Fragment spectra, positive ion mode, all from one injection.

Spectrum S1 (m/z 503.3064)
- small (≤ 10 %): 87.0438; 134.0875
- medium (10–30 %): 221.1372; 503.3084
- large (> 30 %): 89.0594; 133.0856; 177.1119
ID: Level 2: undecaethylene glycol | C22H46O12 | [M+H]+ | OCCOCCOCCOCCOCCOCCOCCOCCOCCOCCOCCO. Observed at 46 s.
Peak assignments: m/z 503.3084 precursor; m/z 221.1372 C10H21O5+ (*CCOCCOCCOCCOCCO); m/z 177.1119 C8H17O4+ (*CCOCCOCCOCCO); m/z 133.0856 C6H13O3+ (*CCOCCOCCO); m/z 89.0594 C4H9O2+ (*CCOCCO); m/z 87.0438 C4H7O2+

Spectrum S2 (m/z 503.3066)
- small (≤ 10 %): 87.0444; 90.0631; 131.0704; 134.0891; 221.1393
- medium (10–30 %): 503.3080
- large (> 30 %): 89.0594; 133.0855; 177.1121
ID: Neutral formula C22H46O12 ([M+H]+); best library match undecaethylene glycol, SMILES OCCOCCOCCOCCOCCOCCOCCOCCOCCOCCOCCO. Observed at 47 s.
Peak assignments: m/z 503.3080 precursor; m/z 177.1121 C8H17O4+ (*CCOCCOCCOCCO); m/z 133.0855 C6H13O3+ (*CCOCCOCCO); m/z 131.0704 C6H11O3+; m/z 89.0594 C4H9O2+ (*CCOCCO); m/z 87.0444 C4H7O2+

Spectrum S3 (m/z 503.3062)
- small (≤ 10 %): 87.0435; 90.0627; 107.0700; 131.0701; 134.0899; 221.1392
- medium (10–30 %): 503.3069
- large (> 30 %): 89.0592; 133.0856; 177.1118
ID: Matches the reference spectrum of undecaethylene glycol. Formula C22H46O12, ion [M+H]+, structure OCCOCCOCCOCCOCCOCCOCCOCCOCCOCCOCCO. A positional isomer or stereoisomer could give the same spectrum. Observed at 47 s.
Peak assignments: m/z 503.3069 precursor; m/z 177.1118 C8H17O4+ (*CCOCCOCCOCCO); m/z 133.0856 C6H13O3+ (*CCOCCOCCO); m/z 131.0701 C6H11O3+; m/z 107.0700 C4H11O3+ (*OCCOCCO); m/z 89.0592 C4H9O2+ (*CCOCCO); m/z 87.0435 C4H7O2+

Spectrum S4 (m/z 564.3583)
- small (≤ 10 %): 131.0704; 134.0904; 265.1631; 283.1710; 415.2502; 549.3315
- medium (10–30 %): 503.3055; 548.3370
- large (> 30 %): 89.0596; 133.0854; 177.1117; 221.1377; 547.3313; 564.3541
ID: C24H50O13, [M+NH4]+: dodecaethylene glycol or an isomer (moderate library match). OCCOCCOCCOCCOCCOCCOCCOCCOCCOCCOCCOCCO. Observed at 48 s.
Peak assignments: m/z 547.3313 C24H51O13+ loss of NH3; m/z 503.3055 C22H47O12+ loss of C2H7NO; m/z 265.1631 C12H25O6+; m/z 221.1377 C10H21O5+; m/z 177.1117 C8H17O4+; m/z 133.0854 C6H13O3+; m/z 131.0704 C6H11O3+; m/z 89.0596 C4H9O2+

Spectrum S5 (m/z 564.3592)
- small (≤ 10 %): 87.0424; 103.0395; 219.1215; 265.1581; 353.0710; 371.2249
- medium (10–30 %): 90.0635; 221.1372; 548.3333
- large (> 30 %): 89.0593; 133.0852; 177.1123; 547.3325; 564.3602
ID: C24H50O13, [M+NH4]+: dodecaethylene glycol or an isomer (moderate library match). OCCOCCOCCOCCOCCOCCOCCOCCOCCOCCOCCOCCO. Observed at 50 s.
Peak assignments: m/z 564.3602 precursor; m/z 547.3325 C24H51O13+ loss of NH3; m/z 265.1581 C19H21O+; m/z 221.1372 C10H21O5+; m/z 177.1123 C8H17O4+; m/z 133.0852 C6H13O3+; m/z 89.0593 C4H9O2+

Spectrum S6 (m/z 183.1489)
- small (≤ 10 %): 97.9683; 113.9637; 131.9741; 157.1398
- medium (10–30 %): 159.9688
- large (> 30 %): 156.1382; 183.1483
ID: Ion C10H19N2O+, likely [M+H]+ of C10H18N2O; structure open. Observed at 70 s.
Peak assignments: m/z 183.1483 precursor; m/z 156.1382 C9H18NO+ loss of HCN

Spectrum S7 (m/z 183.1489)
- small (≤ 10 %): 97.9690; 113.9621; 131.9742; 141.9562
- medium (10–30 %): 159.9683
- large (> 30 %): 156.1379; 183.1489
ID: Ion C10H19N2O+, likely [M+H]+ of C10H18N2O; structure open. Observed at 71 s.
Peak assignments: m/z 183.1489 precursor; m/z 156.1379 C9H18NO+ loss of HCN

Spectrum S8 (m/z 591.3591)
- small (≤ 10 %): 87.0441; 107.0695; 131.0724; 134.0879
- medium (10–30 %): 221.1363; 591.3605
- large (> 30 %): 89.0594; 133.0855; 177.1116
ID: The ion is C26H55O14+. Class: Organooxygen compounds. Observed at 74 s.
Peak assignments: m/z 591.3605 precursor; m/z 177.1116 C8H17O4+; m/z 133.0855 C6H13O3+; m/z 107.0695 C4H11O3+; m/z 89.0594 C4H9O2+; m/z 87.0441 C4H7O2+

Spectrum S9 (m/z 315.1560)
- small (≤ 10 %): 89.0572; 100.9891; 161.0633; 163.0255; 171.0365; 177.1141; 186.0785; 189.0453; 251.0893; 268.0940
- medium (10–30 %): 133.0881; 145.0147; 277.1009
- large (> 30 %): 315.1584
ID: No annotation. Observed at 75 s.

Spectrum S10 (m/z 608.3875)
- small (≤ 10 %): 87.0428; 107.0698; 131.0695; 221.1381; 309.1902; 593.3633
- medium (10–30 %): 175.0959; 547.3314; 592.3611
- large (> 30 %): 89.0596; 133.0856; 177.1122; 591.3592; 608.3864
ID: HO-PEG13-OH, OCCOCCOCCOCCOCCOCCOCCOCCOCCOCCOCCOCCOCCO or a close isomer (C26H54O14, [M+NH4]+). Class: Organooxygen compounds. Observed at 76 s.
Candidates for C26H54O14 [M+NH4]+, with the chance of each: HO-PEG13-OH, OCCOCCOCCOCCOCCOCCOCCOCCOCCOCCOCCOCCOCCO 0.43; none of these 0.57
Peak assignments: m/z 608.3864 precursor; m/z 591.3592 C26H55O14+ loss of NH3; m/z 547.3314 C24H51O13+ loss of C2H7NO; m/z 309.1902 C14H29O7+; m/z 221.1381 C10H21O5+; m/z 177.1122 C8H17O4+; m/z 175.0959 C8H15O4+; m/z 133.0856 C6H13O3+; m/z 131.0695 C6H11O3+; m/z 107.0698 C4H11O3+; m/z 89.0596 C4H9O2+

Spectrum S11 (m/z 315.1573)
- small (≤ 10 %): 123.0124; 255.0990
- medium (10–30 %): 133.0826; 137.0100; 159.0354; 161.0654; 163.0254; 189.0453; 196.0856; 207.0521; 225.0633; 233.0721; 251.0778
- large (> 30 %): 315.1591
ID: No confident match or formula. Observed at 76 s.

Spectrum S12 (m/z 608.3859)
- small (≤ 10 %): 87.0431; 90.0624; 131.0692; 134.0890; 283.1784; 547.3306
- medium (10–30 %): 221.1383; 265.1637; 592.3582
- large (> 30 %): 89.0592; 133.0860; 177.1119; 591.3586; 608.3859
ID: HO-PEG13-OH, OCCOCCOCCOCCOCCOCCOCCOCCOCCOCCOCCOCCOCCO or a close isomer (C26H54O14, [M+NH4]+). Observed at 77 s.
Candidates for C26H54O14 [M+NH4]+, with the chance of each: HO-PEG13-OH, OCCOCCOCCOCCOCCOCCOCCOCCOCCOCCOCCOCCOCCO 0.43; none of these 0.57
Peak assignments: m/z 608.3859 precursor; m/z 591.3586 C26H55O14+ loss of NH3; m/z 547.3306 C24H51O13+ loss of C2H7NO; m/z 265.1637 C12H25O6+; m/z 221.1383 C10H21O5+; m/z 177.1119 C8H17O4+; m/z 133.0860 C6H13O3+; m/z 131.0692 C6H11O3+; m/z 89.0592 C4H9O2+; m/z 87.0431 C4H7O2+

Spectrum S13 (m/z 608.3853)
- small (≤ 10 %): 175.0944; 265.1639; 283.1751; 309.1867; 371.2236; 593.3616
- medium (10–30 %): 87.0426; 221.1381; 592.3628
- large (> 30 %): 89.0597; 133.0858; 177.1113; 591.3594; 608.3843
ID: HO-PEG13-OH, OCCOCCOCCOCCOCCOCCOCCOCCOCCOCCOCCOCCOCCO or a close isomer (C26H54O14, [M+NH4]+). Class: Organooxygen compounds. Observed at 77 s.
Candidates for C26H54O14 [M+NH4]+, with the chance of each: HO-PEG13-OH, OCCOCCOCCOCCOCCOCCOCCOCCOCCOCCOCCOCCOCCO 0.43; none of these 0.57
Peak assignments: m/z 608.3843 precursor; m/z 591.3594 C26H55O14+ loss of NH3; m/z 283.1751 C12H27O7+; m/z 265.1639 C12H25O6+; m/z 221.1381 C10H21O5+; m/z 177.1113 C8H17O4+; m/z 133.0858 C6H13O3+; m/z 89.0597 C4H9O2+

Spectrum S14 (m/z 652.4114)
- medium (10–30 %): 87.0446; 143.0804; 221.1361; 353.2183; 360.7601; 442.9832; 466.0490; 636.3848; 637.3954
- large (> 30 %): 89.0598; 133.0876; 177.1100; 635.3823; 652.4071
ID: The ion is C28H62NO15+. Observed at 93 s.
Peak assignments: m/z 652.4071 precursor; m/z 635.3823 C28H59O15+ loss of NH3; m/z 353.2183 C19H31NO5+•; m/z 89.0598 C4H9O2+; m/z 87.0446 C4H7O2+

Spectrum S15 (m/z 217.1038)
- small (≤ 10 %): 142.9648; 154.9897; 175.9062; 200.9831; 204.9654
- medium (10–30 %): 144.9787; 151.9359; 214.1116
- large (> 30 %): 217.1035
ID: Not annotated. Observed at 123 s.

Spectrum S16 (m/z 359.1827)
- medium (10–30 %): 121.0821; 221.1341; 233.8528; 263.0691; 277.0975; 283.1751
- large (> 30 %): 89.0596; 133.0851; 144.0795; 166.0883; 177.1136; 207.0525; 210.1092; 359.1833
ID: Unknown. Observed at 127 s.

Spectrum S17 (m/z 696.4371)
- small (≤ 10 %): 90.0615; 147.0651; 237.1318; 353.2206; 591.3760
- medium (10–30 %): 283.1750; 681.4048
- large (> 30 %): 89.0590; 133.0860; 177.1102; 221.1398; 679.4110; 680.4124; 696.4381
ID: The ion is C30H66NO16+. Class: Organooxygen compounds. Observed at 127 s.
Peak assignments: m/z 696.4381 precursor; m/z 679.4110 C30H63O16+ loss of NH3; m/z 283.1750 C12H27O7+; m/z 237.1318 C10H21O6+; m/z 221.1398 C13H19NO2+•; m/z 147.0651 C6H11O4+; m/z 133.0860 C6H13O3+; m/z 89.0590 C4H9O2+

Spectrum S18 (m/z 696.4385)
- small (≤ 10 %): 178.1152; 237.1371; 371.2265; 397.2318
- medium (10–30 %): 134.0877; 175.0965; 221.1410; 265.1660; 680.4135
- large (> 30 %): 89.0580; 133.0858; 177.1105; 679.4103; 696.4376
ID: The ion is C30H66NO16+. Observed at 129 s.
Peak assignments: m/z 696.4376 precursor; m/z 679.4103 C30H63O16+ loss of NH3; m/z 371.2265 C16H35O9+; m/z 265.1660 C15H23NO3+•; m/z 221.1410 C13H19NO2+•; m/z 175.0965 C8H15O4+; m/z 133.0858 C6H13O3+

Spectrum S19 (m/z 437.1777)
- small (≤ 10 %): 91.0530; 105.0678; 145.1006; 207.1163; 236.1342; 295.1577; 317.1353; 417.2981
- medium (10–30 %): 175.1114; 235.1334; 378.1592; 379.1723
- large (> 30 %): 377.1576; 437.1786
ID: Ion C20H30NaO9+, likely [M+Na]+ of C20H30O9; structure open. Observed at 170 s.
Candidates for C20H30O9 [M+Na]+, with the chance of each: C=C(CCOC(C)=O)CC1CC(OC(C)=O)C(OC(C)=O)C(CCOC(C)=O)O1 0.11; CC(=O)OC(C)CC(CC(CC1CC2CC(CC(=O)O2)O1)OC(C)=O)OC(C)=O (in silico) 0.09; CC(=O)OC(C)CC(CC(CC1CC(OC(C)=O)C=CO1)OC(C)=O)OC(C)=O (in silico) 0.05; C=CC(CC(COC(C)=O)OC(C)=O)OC(C=C)CC(COC(C)=O)OC(C)=O 0.04; none of these 0.71
Peak assignments: m/z 437.1786 precursor; m/z 379.1723 C18H28NaO7+ loss of C2H2O2; m/z 317.1353 C16H22NaO5+ loss of C4H8O4; m/z 207.1163 C16H15+; m/z 175.1114 C12H15O+; m/z 145.1006 C11H13+; m/z 91.0530 C7H7+

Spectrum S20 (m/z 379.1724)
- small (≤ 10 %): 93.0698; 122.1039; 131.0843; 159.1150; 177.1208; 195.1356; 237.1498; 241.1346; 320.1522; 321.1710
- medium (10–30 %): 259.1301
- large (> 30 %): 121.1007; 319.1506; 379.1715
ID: Ion C18H28NaO7+, likely [M+Na]+ of C18H28O7; structure open. Observed at 180 s.
Peak assignments: m/z 379.1715 precursor; m/z 319.1506 C16H24NaO5+ loss of C2H4O2; m/z 259.1301 C14H20NaO3+ loss of C4H8O4; m/z 195.1356 C10H20NaO2+ loss of C8H8O5; m/z 131.0843 C10H11+; m/z 121.1007 C9H13+; m/z 93.0698 C7H9+

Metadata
Organism or sample type: Homo sapiens
Acquired on: maXis
Study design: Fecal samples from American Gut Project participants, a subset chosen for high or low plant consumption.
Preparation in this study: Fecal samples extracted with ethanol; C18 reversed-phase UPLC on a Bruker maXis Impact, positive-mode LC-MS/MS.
Extract: ethanol
Material: feces
Method: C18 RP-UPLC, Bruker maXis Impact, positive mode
Project: AGP high/low plant consumption subset
Repository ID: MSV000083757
